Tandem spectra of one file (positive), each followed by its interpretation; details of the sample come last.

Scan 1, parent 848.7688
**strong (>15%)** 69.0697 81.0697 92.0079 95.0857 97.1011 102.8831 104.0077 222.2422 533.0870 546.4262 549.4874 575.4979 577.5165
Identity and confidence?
Ion formula probably C53H102NO6+. Retention 1677 s. Energy setting: 30.
Peak assignments: 69.0697: C5H9+; 81.0697: C6H9+; 95.0857: C7H11+; 97.1011: C7H13+; 549.4874: C35H65O4+; 577.5165: C37H69O4+

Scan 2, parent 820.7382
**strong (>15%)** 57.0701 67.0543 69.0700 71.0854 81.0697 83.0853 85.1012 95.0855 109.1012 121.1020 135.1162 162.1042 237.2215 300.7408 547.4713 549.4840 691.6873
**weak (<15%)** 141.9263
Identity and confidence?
[M+NH4]+ of TG 48:2, C51H94O6 (rule-based lipid annotation). Retention 1677 s. Energy setting: 30.
Peak assignments: 57.0701: C4H9+; 67.0543: C5H7+; 69.0700: C5H9+; 71.0854: C5H11+; 81.0697: C6H9+; 83.0853: C6H11+; 85.1012: C6H13+; 95.0855: C7H11+; 109.1012: C8H13+; 135.1162: C10H15+; 162.1042: C11H14O+•; 237.2215: C16H29O+; 547.4713: C35H63O4+

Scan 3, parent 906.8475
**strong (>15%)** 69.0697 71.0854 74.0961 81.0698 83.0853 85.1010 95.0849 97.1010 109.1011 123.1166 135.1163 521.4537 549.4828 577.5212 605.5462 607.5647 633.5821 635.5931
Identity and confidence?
The ion is C57H112NO6+. Likely class: Glycerolipids. Retention 1677 s. Energy setting: 30.
Peak assignments: 69.0697: C5H9+; 71.0854: C5H11+; 81.0698: C6H9+; 83.0853: C6H11+; 85.1010: C6H13+; 95.0849: C7H11+; 97.1010: C7H13+; 109.1011: C8H13+; 123.1166: C9H15+; 135.1163: C10H15+; 521.4537: C33H61O4+; 607.5647: C39H75O4+; 633.5821: C41H77O4+

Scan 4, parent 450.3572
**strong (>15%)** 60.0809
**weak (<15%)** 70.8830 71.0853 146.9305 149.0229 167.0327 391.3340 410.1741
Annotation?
The ion is C27H48NO4+. Retention 1678 s. Energy setting: 30.
Peak assignments: 60.0809: C3H10N+; 149.0229: C8H5O3+

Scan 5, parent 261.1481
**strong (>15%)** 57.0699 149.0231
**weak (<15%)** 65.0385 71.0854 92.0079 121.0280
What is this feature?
The ion is C16H21O3+. Likely class: Benzene and substituted derivatives. Retention 1678 s. Energy setting: 30.
Peak assignments: 57.0699: C4H9+; 71.0854: C5H11+; 149.0231: C8H5O3+

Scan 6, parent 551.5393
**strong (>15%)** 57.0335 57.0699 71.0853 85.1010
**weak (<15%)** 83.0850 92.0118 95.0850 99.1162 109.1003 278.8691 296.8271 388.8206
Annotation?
Formula only (level 4): ion C36H71O3+; adduct uncertain. Retention 1679 s. Energy setting: 30.
Peak assignments: 57.0335: C3H5O+; 57.0699: C4H9+; 71.0853: C5H11+; 83.0850: C6H11+; 85.1010: C6H13+; 95.0850: C7H11+; 99.1162: C7H15+; 109.1003: C8H13+

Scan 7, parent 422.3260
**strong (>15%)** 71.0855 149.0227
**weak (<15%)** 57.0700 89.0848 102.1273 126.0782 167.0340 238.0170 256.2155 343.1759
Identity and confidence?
Ion C25H44NO4+, likely [M+NH4]+ of C25H40O4; structure open. Likely class: Benzene and substituted derivatives. Retention 1681 s. Energy setting: 30.
Peak assignments: 57.0700: C4H9+; 71.0855: C5H11+; 149.0227: C8H5O3+; 167.0340: C8H7O4+

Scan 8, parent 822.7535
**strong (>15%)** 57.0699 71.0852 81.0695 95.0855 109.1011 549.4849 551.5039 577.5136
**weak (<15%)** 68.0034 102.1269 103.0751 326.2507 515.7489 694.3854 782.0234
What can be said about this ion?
The ion is C51H100NO6+. Likely class: Glycerolipids. Retention 1682 s. Energy setting: 30.
Peak assignments: 57.0699: C4H9+; 71.0852: C5H11+; 81.0695: C6H9+; 95.0855: C7H11+; 103.0751: C5H11O2+; 109.1011: C8H13+; 549.4849: C35H65O4+

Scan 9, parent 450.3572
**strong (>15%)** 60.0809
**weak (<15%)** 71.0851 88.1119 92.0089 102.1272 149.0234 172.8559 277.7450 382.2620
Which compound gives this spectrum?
Ion formula probably C27H48NO4+. Retention 1684 s. Energy setting: 30.
Peak assignments: 60.0809: C3H10N+; 149.0234: C8H5O3+

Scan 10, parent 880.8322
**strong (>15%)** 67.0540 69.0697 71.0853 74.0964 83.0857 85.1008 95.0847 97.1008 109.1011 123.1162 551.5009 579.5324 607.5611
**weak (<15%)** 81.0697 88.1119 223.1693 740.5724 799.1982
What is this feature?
The ion is C55H110NO6+. Likely class: Glycerolipids. Retention 1684 s. Energy setting: 30.
Peak assignments: 67.0540: C5H7+; 69.0697: C5H9+; 71.0853: C5H11+; 81.0697: C6H9+; 83.0857: C6H11+; 85.1008: C6H13+; 95.0847: C7H11+; 97.1008: C7H13+; 109.1011: C8H13+; 123.1162: C9H15+; 223.1693: C14H23O2+; 551.5009: C35H67O4+; 579.5324: C37H71O4+

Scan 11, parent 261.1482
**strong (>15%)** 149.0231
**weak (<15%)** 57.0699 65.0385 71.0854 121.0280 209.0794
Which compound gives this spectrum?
The ion is C16H21O3+. Likely class: Benzene and substituted derivatives. Retention 1685 s. Energy setting: 30.
Peak assignments: 57.0699: C4H9+; 71.0854: C5H11+; 149.0231: C8H5O3+

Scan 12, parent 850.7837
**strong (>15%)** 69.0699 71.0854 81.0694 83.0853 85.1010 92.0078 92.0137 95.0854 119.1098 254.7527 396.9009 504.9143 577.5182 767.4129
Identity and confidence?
The ion is C53H104NO6+. Likely class: Glycerolipids. Retention 1686 s. Energy setting: 30.
Peak assignments: 69.0699: C5H9+; 71.0854: C5H11+; 81.0694: C6H9+; 83.0853: C6H11+; 85.1010: C6H13+; 95.0854: C7H11+; 577.5182: C37H69O4+

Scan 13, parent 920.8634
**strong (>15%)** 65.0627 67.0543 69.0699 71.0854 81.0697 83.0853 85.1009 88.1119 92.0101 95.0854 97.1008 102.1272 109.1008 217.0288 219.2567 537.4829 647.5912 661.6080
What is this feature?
The ion is C58H114NO6+. Likely class: Glycerolipids. Retention 1686 s. Energy setting: 30.
Peak assignments: 67.0543: C5H7+; 69.0699: C5H9+; 71.0854: C5H11+; 81.0697: C6H9+; 83.0853: C6H11+; 85.1009: C6H13+; 95.0854: C7H11+; 97.1008: C7H13+; 109.1008: C8H13+

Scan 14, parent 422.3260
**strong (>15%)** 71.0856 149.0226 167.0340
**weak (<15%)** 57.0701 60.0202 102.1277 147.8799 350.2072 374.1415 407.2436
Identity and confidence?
Ion C25H44NO4+, likely [M+NH4]+ of C25H40O4; structure open. Likely class: Benzene and substituted derivatives. Retention 1689 s. Energy setting: 30.
Peak assignments: 57.0701: C4H9+; 71.0856: C5H11+; 149.0226: C8H5O3+; 167.0340: C8H7O4+

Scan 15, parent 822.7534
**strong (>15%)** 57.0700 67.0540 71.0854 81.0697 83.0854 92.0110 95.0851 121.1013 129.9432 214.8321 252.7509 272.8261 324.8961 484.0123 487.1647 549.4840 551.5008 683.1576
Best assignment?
Lipid: TG 48:1 (C51H96O6, [M+NH4]+). Sum composition; the individual chains are not resolved. Retention 1689 s. Energy setting: 30.
Peak assignments: 57.0700: C4H9+; 67.0540: C5H7+; 71.0854: C5H11+; 81.0697: C6H9+; 83.0854: C6H11+; 95.0851: C7H11+; 121.1013: C9H13+; 551.5008: C35H67O4+

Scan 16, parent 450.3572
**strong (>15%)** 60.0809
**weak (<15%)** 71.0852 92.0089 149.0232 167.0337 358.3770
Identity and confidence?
The ion is C27H48NO4+. Retention 1691 s. Energy setting: 30.
Peak assignments: 60.0809: C3H10N+; 149.0232: C8H5O3+

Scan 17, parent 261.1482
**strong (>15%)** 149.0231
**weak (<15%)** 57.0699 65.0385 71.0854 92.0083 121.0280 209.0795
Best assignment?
The ion is C16H21O3+. Likely class: Benzene and substituted derivatives. Retention 1691 s. Energy setting: 30.
Peak assignments: 57.0699: C4H9+; 71.0854: C5H11+; 149.0231: C8H5O3+

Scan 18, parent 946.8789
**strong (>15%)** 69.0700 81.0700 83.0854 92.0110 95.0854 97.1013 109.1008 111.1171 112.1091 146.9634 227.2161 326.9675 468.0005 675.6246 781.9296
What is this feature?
Ion C60H116NO6+, likely [M+NH4]+ of C60H112O6; structure open. Likely class: Glycerolipids. Retention 1692 s. Energy setting: 30.
Peak assignments: 69.0700: C5H9+; 81.0700: C6H9+; 83.0854: C6H11+; 95.0854: C7H11+; 97.1013: C7H13+; 109.1008: C8H13+; 111.1171: C8H15+; 675.6246: C44H83O4+

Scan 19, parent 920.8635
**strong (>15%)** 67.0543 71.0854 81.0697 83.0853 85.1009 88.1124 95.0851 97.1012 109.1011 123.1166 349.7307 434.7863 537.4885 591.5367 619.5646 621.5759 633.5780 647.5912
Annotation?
The ion is C58H114NO6+. Retention 1692 s. Energy setting: 30.
Peak assignments: 67.0543: C5H7+; 71.0854: C5H11+; 81.0697: C6H9+; 83.0853: C6H11+; 85.1009: C6H13+; 95.0851: C7H11+; 97.1012: C7H13+; 109.1011: C8H13+; 123.1166: C9H15+; 619.5646: C40H75O4+; 633.5780: C41H77O4+

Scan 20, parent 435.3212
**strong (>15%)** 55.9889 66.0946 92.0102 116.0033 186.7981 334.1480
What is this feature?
Unknown. Retention 1693 s. Energy setting: 30.

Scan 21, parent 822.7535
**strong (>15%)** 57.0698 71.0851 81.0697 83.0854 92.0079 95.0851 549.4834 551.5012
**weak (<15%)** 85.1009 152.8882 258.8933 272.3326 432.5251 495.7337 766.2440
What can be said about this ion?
Level 3: TG 48:1 | C51H96O6 | [M+NH4]+. Retention 1695 s. Energy setting: 30.
Peak assignments: 57.0698: C4H9+; 71.0851: C5H11+; 81.0697: C6H9+; 83.0854: C6H11+; 85.1009: C6H13+; 95.0851: C7H11+; 551.5012: C35H67O4+

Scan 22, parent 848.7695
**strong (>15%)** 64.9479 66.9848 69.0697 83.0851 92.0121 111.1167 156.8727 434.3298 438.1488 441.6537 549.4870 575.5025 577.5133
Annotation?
The ion is C53H102NO6+. Likely class: Glycerolipids. Retention 1696 s. Energy setting: 30.
Peak assignments: 69.0697: C5H9+; 83.0851: C6H11+; 111.1167: C8H15+; 549.4870: C35H65O4+; 575.5025: C37H67O4+

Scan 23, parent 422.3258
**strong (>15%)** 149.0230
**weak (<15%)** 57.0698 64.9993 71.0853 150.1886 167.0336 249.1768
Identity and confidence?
Ion C25H44NO4+, likely [M+NH4]+ of C25H40O4; structure open. Likely class: Benzene and substituted derivatives. Retention 1697 s. Energy setting: 30.
Peak assignments: 57.0698: C4H9+; 71.0853: C5H11+; 149.0230: C8H5O3+; 167.0336: C8H7O4+

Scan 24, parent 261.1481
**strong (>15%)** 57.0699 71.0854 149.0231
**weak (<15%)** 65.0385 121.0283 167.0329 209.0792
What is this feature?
The ion is C16H21O3+. Likely class: Benzene and substituted derivatives. Retention 1698 s. Energy setting: 30.
Peak assignments: 57.0699: C4H9+; 71.0854: C5H11+; 149.0231: C8H5O3+

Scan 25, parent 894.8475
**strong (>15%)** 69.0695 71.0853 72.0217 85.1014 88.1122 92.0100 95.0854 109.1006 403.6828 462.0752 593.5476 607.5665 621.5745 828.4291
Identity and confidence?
The ion is C56H112NO6+. Likely class: Glycerolipids. Retention 1699 s. Energy setting: 30.
Peak assignments: 69.0695: C5H9+; 71.0853: C5H11+; 85.1014: C6H13+; 95.0854: C7H11+; 109.1006: C8H13+; 593.5476: C38H73O4+; 607.5665: C39H75O4+

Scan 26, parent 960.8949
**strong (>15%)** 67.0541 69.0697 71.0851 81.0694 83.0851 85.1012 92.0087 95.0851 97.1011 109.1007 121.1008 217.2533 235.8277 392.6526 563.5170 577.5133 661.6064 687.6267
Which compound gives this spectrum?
Ion formula probably C61H118NO6+. Retention 1702 s. Energy setting: 30.
Peak assignments: 67.0541: C5H7+; 69.0697: C5H9+; 71.0851: C5H11+; 81.0694: C6H9+; 83.0851: C6H11+; 85.1012: C6H13+; 95.0851: C7H11+; 97.1011: C7H13+; 109.1007: C8H13+; 121.1008: C9H13+; 687.6267: C45H83O4+

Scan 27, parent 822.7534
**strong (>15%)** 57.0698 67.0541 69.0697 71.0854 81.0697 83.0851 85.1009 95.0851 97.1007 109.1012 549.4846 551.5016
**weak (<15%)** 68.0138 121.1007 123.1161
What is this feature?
triacylglycerol; TG 48:1; C51H96O6; [M+NH4]+. Retention 1702 s. Energy setting: 30.
Peak assignments: 57.0698: C4H9+; 67.0541: C5H7+; 68.0138: C3H2NO+; 69.0697: C5H9+; 71.0854: C5H11+; 81.0697: C6H9+; 83.0851: C6H11+; 85.1009: C6H13+; 95.0851: C7H11+; 97.1007: C7H13+; 109.1012: C8H13+; 121.1007: C9H13+; 123.1161: C9H15+; 549.4846: C35H65O4+; 551.5016: C35H67O4+

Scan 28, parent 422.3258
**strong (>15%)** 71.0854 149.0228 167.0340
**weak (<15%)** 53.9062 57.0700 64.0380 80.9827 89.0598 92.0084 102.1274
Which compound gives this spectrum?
Ion C25H44NO4+, likely [M+NH4]+ of C25H40O4; structure open. Likely class: Benzene and substituted derivatives. Retention 1703 s. Energy setting: 30.
Peak assignments: 57.0700: C4H9+; 71.0854: C5H11+; 149.0228: C8H5O3+; 167.0340: C8H7O4+

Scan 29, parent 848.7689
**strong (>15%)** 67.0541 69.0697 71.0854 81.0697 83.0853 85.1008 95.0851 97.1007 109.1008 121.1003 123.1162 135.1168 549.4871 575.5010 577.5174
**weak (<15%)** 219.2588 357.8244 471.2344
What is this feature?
[M+NH4]+ of TG 50:2, C53H98O6 (rule-based lipid annotation). Retention 1704 s. Energy setting: 30.
Peak assignments: 67.0541: C5H7+; 69.0697: C5H9+; 71.0854: C5H11+; 81.0697: C6H9+; 83.0853: C6H11+; 85.1008: C6H13+; 95.0851: C7H11+; 97.1007: C7H13+; 109.1008: C8H13+; 121.1003: C9H13+; 123.1162: C9H15+; 135.1168: C10H15+; 549.4871: C35H65O4+; 575.5010: C37H67O4+; 577.5174: C37H69O4+

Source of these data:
Sample origin: Mus musculus
Mass spectrometer: Thermo Q Exactive Orbitrap
Material: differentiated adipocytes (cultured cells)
Dose: 100 uM
Treatment: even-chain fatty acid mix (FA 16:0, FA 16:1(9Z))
Genotype: wild type
Strain: 3T3-L1
Time: 96 h
Dataset: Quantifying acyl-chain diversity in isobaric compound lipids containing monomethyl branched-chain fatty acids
